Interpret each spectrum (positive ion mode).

Scan(Spectrum="F1", SelectedIonMz=686.4716, Z="1+", data=[(686.472, 10000, "C35H70NNaO8P+ (precursor)"), (164.008, 1245, "C2H8NNaO4P+"), (120.966, 754), (643.432, 718, "C33H65NaO8P+ (C2H5N lost)")])
C35H70NNaO8P+; most likely C35H70NO8P as [M+Na]+. No structure assigned. Estimated probability 0.99.

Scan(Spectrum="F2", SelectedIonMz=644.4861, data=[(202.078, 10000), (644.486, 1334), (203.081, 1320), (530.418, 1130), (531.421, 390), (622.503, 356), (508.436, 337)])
No annotation.

Scan(Spectrum="F3", SelectedIonMz=508.4354, Z="1+", data=[(490.425, 10000, "C31H56NO3+ (H2O lost)"), (178.123, 4070, "C11H16NO+"), (59.049, 1857, "C3H7O+"), (82.065, 1284, "C5H8N+"), (161.096, 777, "C11H13O+"), (160.112, 616, "C11H14N+"), (196.133, 563, "C11H18NO2+"), (491.429, 561), (107.085, 517, "C8H11+"), (133.101, 473, "C10H13+"), (143.107, 470, "C8H15O2+"), (125.096, 443, "C8H13O+"), (119.086, 406, "C9H11+"), (472.415, 396)])
Formula only (level 4): ion C31H58NO4+; adduct uncertain.

Scan(Spectrum="F4", SelectedIonMz=508.4355, Z="1+", data=[(490.425, 10000, "C31H56NO3+ (H2O lost)"), (178.123, 4377, "C11H16NO+"), (82.065, 1523, "C5H8N+"), (59.049, 1146, "C3H7O+"), (161.096, 748, "C11H13O+"), (491.430, 668), (196.134, 624, "C11H18NO2+"), (160.112, 563, "C11H14N+")])
Formula only (level 4): ion C31H58NO4+; adduct uncertain.

Scan(Spectrum="F5", SelectedIonMz=457.3674, Z="1+", data=[(81.070, 10000, "C6H9+"), (95.085, 7480, "C7H11+"), (109.101, 7017, "C8H13+"), (107.085, 6548, "C8H11+"), (69.070, 6064, "C5H9+"), (93.070, 5757, "C7H9+")])
The ion is C30H49O3+. Estimated probability 1.00.

Scan(Spectrum="F6", SelectedIonMz=457.3674, Z="1+", data=[(81.070, 10000, "C6H9+"), (95.085, 7095, "C7H11+"), (109.101, 5938, "C8H13+"), (107.085, 5513, "C8H11+"), (93.070, 5459, "C7H9+")])
The ion is C30H49O3+. Estimated probability 1.00.

Scan(Spectrum="F7", SelectedIonMz=604.4931, Z="1+", data=[(94.065, 10000, "C6H8N+"), (82.065, 7832, "C5H8N+"), (586.483, 7202, "C37H64NO4+ (H2O lost)"), (71.086, 5771, "C5H11+"), (302.211, 5742, "C19H28NO2+"), (165.128, 4929, "C11H17O+")])
Ion formula probably C37H66NO5+. Estimated probability 0.74.

Scan(Spectrum="F8", SelectedIonMz=457.3675, Z="1+", data=[(457.367, 10000, "C30H49O3+ (precursor)"), (439.357, 3740, "C30H47O2+ (H2O lost)"), (109.101, 2323, "C8H13+"), (421.347, 1674, "C30H45O+ (2 H2O lost)"), (95.085, 1326, "C7H11+"), (81.070, 1143, "C6H9+")])
The ion is C30H49O3+. Estimated probability 1.00.

Scan(Spectrum="F9", SelectedIonMz=457.3675, Z="1+", data=[(457.367, 10000, "C30H49O3+ (precursor)"), (439.357, 3342, "C30H47O2+ (H2O lost)"), (109.101, 2053, "C8H13+"), (95.085, 1665, "C7H11+"), (81.070, 1431, "C6H9+"), (421.346, 1375, "C30H45O+ (2 H2O lost)"), (107.086, 1296, "C8H11+")])
The ion is C30H49O3+. Estimated probability 1.00.

Scan(Spectrum="F10", SelectedIonMz=457.3675, Z="1+", data=[(457.368, 10000, "C30H49O3+ (precursor)"), (439.357, 3718, "C30H47O2+ (H2O lost)"), (109.101, 1500, "C8H13+"), (421.346, 1370, "C30H45O+ (2 H2O lost)"), (81.070, 1256, "C6H9+")])
The ion is C30H49O3+. Estimated probability 1.00.
Possible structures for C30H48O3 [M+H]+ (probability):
- Lucidadiol, CC(=CCCC(C)C1CCC2(C)C3=C(CCC12C)C1(C)CCC(O)C(C)(C)C1CC3=O)CO, p=0.21
- CC(C)=CCCC(C)(O)C1CCC2(C)C3CC=C4C(CCC(O)C4(C)C)C3(C)C(=O)CC12C, p=0.07
- none of these, p=0.72

Scan(Spectrum="F11", SelectedIonMz=534.4514, Z="1+", data=[(516.441, 10000, "C33H58NO3+ (H2O lost)"), (204.138, 2605, "C13H18NO+"), (534.458, 1906), (82.065, 844, "C5H8N+"), (159.117, 797, "C12H15+"), (187.112, 663, "C13H15O+"), (498.431, 583, "C33H56NO2+ (2 H2O lost)"), (517.443, 576), (186.128, 474, "C13H16N+"), (94.065, 460, "C6H8N+"), (222.149, 403, "C13H20NO2+"), (131.086, 380)])
Ion formula probably C33H60NO4+. Estimated probability 0.86.

Scan(Spectrum="F12", SelectedIonMz=534.4515, Z="1+", data=[(516.441, 10000, "C33H58NO3+ (H2O lost)"), (204.138, 2440, "C13H18NO+"), (534.459, 1812), (82.065, 834, "C5H8N+"), (159.117, 735, "C12H15+"), (517.444, 619), (498.431, 575, "C33H56NO2+ (2 H2O lost)"), (187.112, 570, "C13H15O+"), (186.128, 451, "C13H16N+"), (222.149, 328), (112.076, 322)])
Ion formula probably C33H60NO4+. Estimated probability 0.86.

Scan(Spectrum="F13", SelectedIonMz=534.4514, Z="1+", data=[(516.441, 10000, "C33H58NO3+ (H2O lost)"), (204.138, 2791, "C13H18NO+"), (82.065, 920, "C5H8N+"), (159.117, 820, "C12H15+"), (187.112, 665, "C13H15O+"), (517.444, 646), (186.128, 486, "C13H16N+"), (498.430, 400), (131.085, 394), (222.149, 372)])
Ion formula probably C33H60NO4+. Estimated probability 0.86.

Scan(Spectrum="F14", SelectedIonMz=634.5402, Z="1+", data=[(616.530, 10000, "C39H70NO4+ (H2O lost)"), (634.548, 4888, "C39H72NO5+ (precursor)"), (598.520, 2520, "C39H68NO3+ (2 H2O lost)"), (304.227, 2305, "C19H30NO2+"), (450.394, 1705, "C28H52NO3+ (C11H20O2 lost)"), (94.065, 1569, "C6H8N+"), (82.065, 972, "C5H8N+")])
C39H72NO5+; most likely C39H71NO5 as [M+H]+. No structure assigned. Estimated probability 0.85.

Scan(Spectrum="F15", SelectedIonMz=425.3777, Z="1+", data=[(81.070, 10000, "C6H9+"), (95.086, 9761, "C7H11+"), (425.378, 7617, "C30H49O+ (precursor)"), (109.101, 7427, "C8H13+"), (69.070, 6431, "C5H9+"), (107.086, 6064, "C8H11+"), (93.070, 5142, "C7H9+"), (67.054, 4375, "C5H7+"), (121.101, 3674, "C9H13+"), (105.070, 3147, "C8H9+"), (135.117, 2966, "C10H15+")])
The ion is C30H49O+. Class: Prenol lipids. Estimated probability 0.99.

Scan(Spectrum="F16", SelectedIonMz=425.3777, Z="1+", data=[(425.378, 10000, "C30H49O+ (precursor)"), (95.086, 2017, "C7H11+"), (109.101, 1982, "C8H13+"), (81.070, 1748, "C6H9+"), (407.373, 1260)])
The ion is C30H49O+. Estimated probability 1.00.

Scan(Spectrum="F17", SelectedIonMz=474.3939, Z="1+", data=[(133.101, 10000, "C10H13+"), (81.070, 9580, "C6H9+"), (95.085, 8169, "C7H11+"), (105.070, 7539, "C8H9+"), (109.101, 6924, "C8H13+"), (93.070, 6641, "C7H9+"), (107.085, 5571, "C8H11+"), (159.116, 5293, "C12H15+"), (119.086, 5142, "C9H11+"), (145.101, 5068, "C11H13+"), (69.070, 4966, "C5H9+"), (121.101, 4812, "C9H13+"), (79.054, 3635, "C6H7+")])
The ion is C30H52NO3+. Estimated probability 1.00.

Scan(Spectrum="F18", SelectedIonMz=407.3672, Z="1+", data=[(407.368, 10000, "C30H47+ (precursor)"), (81.070, 4360, "C6H9+"), (69.070, 3955, "C5H9+"), (95.086, 3484, "C7H11+"), (109.101, 3271, "C8H13+"), (107.086, 2563, "C8H11+"), (93.070, 2173, "C7H9+"), (119.086, 1843, "C9H11+")])
The ion is C30H47+. Estimated probability 0.99.

Scan(Spectrum="F19", SelectedIonMz=341.2837, Z="1+", data=[(341.282, 10000, "C24H37O+ (precursor)"), (193.159, 5093, "C13H21O+ (C11H16 lost)"), (323.273, 2742, "C24H35+ (H2O lost)"), (109.101, 2251, "C8H13+")])
The ion is C24H37O+. Estimated probability 0.92.

Scan(Spectrum="F20", SelectedIonMz=407.3673, Z="1+", data=[(407.368, 10000, "C30H47+ (precursor)"), (109.101, 981, "C8H13+"), (95.086, 880, "C7H11+"), (69.070, 811, "C5H9+"), (81.070, 681, "C6H9+")])
The ion is C30H47+. Estimated probability 0.99.
